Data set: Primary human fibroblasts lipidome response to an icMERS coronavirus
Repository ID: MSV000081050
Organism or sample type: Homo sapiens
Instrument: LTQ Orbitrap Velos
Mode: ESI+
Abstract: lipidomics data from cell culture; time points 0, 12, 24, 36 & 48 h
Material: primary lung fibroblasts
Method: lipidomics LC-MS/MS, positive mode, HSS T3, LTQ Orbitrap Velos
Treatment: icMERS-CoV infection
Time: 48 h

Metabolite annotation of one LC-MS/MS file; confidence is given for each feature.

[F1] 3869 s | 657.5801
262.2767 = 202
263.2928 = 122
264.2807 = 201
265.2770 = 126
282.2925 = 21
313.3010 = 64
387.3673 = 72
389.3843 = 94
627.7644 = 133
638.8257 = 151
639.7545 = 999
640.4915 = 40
No annotation.

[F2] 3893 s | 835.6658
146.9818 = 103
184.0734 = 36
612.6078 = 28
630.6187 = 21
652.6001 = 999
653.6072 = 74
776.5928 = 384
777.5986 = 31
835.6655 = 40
Ion C47H93N2NaO6P+, likely [M+Na]+ of C47H93N2O6P; structure open. Class: Sphingolipids. Estimated probability 0.96.
Peak formulas, by exact mass: 835.6655 precursor | 776.5928 C44H84NNaO6P+ loss of C3H9N | 146.9818 C2H5NaO4P+

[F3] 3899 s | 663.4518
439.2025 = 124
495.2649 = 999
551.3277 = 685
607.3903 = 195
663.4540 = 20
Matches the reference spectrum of Tris(2,4-di-tert-butylphenyl)phosphate. Formula C42H63O4P, ion [M+H]+, structure CC(C)(C)c1ccc(OP(=O)(Oc2ccc(C(C)(C)C)cc2C(C)(C)C)Oc2ccc(C(C)(C)C)cc2C(C)(C)C)c(C(C)(C)C)c1. (Organic acids and derivatives / Organic phosphoric acids and derivatives).
Peak formulas, by exact mass: 663.4540 precursor | 607.3903 C38H56O4P+ loss of C4H8 | 551.3277 C34H48O4P+ | 495.2649 C30H40O4P+ | 439.2025 C26H32O4P+

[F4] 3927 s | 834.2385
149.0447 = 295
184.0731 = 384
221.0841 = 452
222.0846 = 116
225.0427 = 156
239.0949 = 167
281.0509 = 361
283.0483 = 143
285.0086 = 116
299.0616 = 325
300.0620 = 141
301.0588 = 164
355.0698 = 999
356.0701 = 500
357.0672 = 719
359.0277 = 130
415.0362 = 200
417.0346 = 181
Unassigned.

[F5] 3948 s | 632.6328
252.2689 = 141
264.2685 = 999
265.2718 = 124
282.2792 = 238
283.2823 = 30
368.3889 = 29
Lipid: Cer 18:1;O2/24:0 (C42H83NO3, [M+H-H2O]+).
Peak formulas, by exact mass: 282.2792 C18H36NO+ | 264.2685 C18H34N+ | 252.2689 C17H34N+

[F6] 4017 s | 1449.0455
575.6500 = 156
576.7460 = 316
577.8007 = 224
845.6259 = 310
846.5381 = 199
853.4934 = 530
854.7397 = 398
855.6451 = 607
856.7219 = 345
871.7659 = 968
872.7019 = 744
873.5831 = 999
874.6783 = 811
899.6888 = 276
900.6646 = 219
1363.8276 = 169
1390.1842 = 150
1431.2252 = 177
No annotation.

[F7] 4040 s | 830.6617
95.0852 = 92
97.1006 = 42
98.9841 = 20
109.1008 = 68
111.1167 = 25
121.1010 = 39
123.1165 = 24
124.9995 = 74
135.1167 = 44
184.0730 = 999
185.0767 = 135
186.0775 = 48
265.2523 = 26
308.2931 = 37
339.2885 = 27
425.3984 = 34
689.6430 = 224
Composition C47H93NO8P+; not identified further. Class: Glycerophospholipids. Estimated probability 0.97.
Peak formulas, by exact mass: 689.6430 C45H85O4+ | 184.0730 C5H15NO4P+ | 135.1167 C10H15+ | 124.9995 C2H6O4P+ | 109.1008 C8H13+ | 97.1006 C7H13+ | 95.0852 C7H11+

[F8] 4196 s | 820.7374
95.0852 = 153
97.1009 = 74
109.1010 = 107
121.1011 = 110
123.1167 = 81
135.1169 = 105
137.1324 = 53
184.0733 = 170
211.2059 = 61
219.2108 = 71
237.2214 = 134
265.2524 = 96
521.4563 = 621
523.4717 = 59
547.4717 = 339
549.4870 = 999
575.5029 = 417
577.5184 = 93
Level 3: TG 48:2 | C51H94O6 | [M+NH4]+.
Peak formulas, by exact mass: 577.5184 C37H69O4+ | 575.5029 C37H67O4+ | 549.4870 C35H65O4+ | 547.4717 C35H63O4+ | 523.4717 C33H63O4+ | 521.4563 C33H61O4+ | 265.2524 C18H33O+ | 237.2214 C16H29O+ | 219.2108 C16H27+ | 211.2059 C14H27O+ | 137.1324 C10H17+ | 135.1169 C10H15+ | 123.1167 C9H15+ | 121.1011 C9H13+ | 109.1010 C8H13+ | 97.1009 C7H13+ | 95.0852 C7H11+

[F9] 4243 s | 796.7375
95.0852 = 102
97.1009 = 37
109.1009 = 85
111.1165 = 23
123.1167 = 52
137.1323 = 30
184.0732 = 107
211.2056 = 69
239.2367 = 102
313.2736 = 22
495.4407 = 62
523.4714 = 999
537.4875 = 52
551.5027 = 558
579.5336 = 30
Lipid: TG 46:0 (C49H94O6, [M+NH4]+).
Peak formulas, by exact mass: 551.5027 C35H67O4+ | 537.4875 C34H65O4+ | 523.4714 C33H63O4+ | 495.4407 C31H59O4+ | 239.2367 C16H31O+ | 211.2056 C14H27O+ | 123.1167 C9H15+ | 109.1009 C8H13+ | 95.0852 C7H11+

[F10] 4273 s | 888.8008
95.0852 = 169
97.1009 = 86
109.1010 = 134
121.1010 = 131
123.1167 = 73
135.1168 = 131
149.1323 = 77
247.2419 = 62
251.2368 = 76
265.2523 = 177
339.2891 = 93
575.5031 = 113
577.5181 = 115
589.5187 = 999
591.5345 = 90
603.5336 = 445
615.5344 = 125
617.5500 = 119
Lipid: TG 53:3 (C56H102O6, [M+NH4]+).
Peak formulas, by exact mass: 617.5500 C40H73O4+ | 615.5344 C40H71O4+ | 603.5336 C39H71O4+ | 591.5345 C38H71O4+ | 589.5187 C38H69O4+ | 577.5181 C37H69O4+ | 575.5031 C37H67O4+ | 339.2891 C21H39O3+ | 265.2523 C18H33O+ | 251.2368 C17H31O+ | 247.2419 C18H31+ | 149.1323 C11H17+ | 135.1168 C10H15+ | 123.1167 C9H15+ | 121.1010 C9H13+ | 109.1010 C8H13+ | 97.1009 C7H13+ | 95.0852 C7H11+

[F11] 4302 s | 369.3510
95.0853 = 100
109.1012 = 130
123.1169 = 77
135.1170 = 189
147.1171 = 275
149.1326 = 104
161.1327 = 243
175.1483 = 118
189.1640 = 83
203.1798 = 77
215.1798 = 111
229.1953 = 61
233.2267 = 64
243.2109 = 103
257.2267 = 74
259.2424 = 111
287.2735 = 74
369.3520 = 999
Composition C27H45+; not identified further. Class: Steroids and steroid derivatives. Estimated probability 1.00.
Peak formulas, by exact mass: 369.3520 precursor | 287.2735 C21H35+ loss of C6H10 | 259.2424 C19H31+ | 257.2267 C19H29+ | 243.2109 C18H27+ | 233.2267 C17H29+ | 229.1953 C17H25+ | 215.1798 C16H23+ | 203.1798 C15H23+ | 189.1640 C14H21+ | 175.1483 C13H19+ | 161.1327 C12H17+ | 149.1326 C11H17+ | 147.1171 C11H15+ | 135.1170 C10H15+ | 123.1169 C9H15+ | 109.1012 C8H13+ | 95.0853 C7H11+

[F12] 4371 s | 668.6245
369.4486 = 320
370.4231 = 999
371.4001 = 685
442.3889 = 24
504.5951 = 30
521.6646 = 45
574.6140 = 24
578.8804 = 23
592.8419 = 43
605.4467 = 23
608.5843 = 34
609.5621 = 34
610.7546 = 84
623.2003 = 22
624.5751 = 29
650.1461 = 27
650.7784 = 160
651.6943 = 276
Unknown.

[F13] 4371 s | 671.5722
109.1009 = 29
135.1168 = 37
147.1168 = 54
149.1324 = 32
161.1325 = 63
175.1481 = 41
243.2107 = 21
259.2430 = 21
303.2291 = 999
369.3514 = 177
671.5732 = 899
C45H76O2, [M+Na]+: CE 18:2 or an isomer (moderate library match). Belongs to cholesteryl ester.
Peak formulas, by exact mass: 671.5732 precursor | 369.3514 C27H45+ | 303.2291 C18H32NaO2+ | 259.2430 C19H31+ | 161.1325 C12H17+
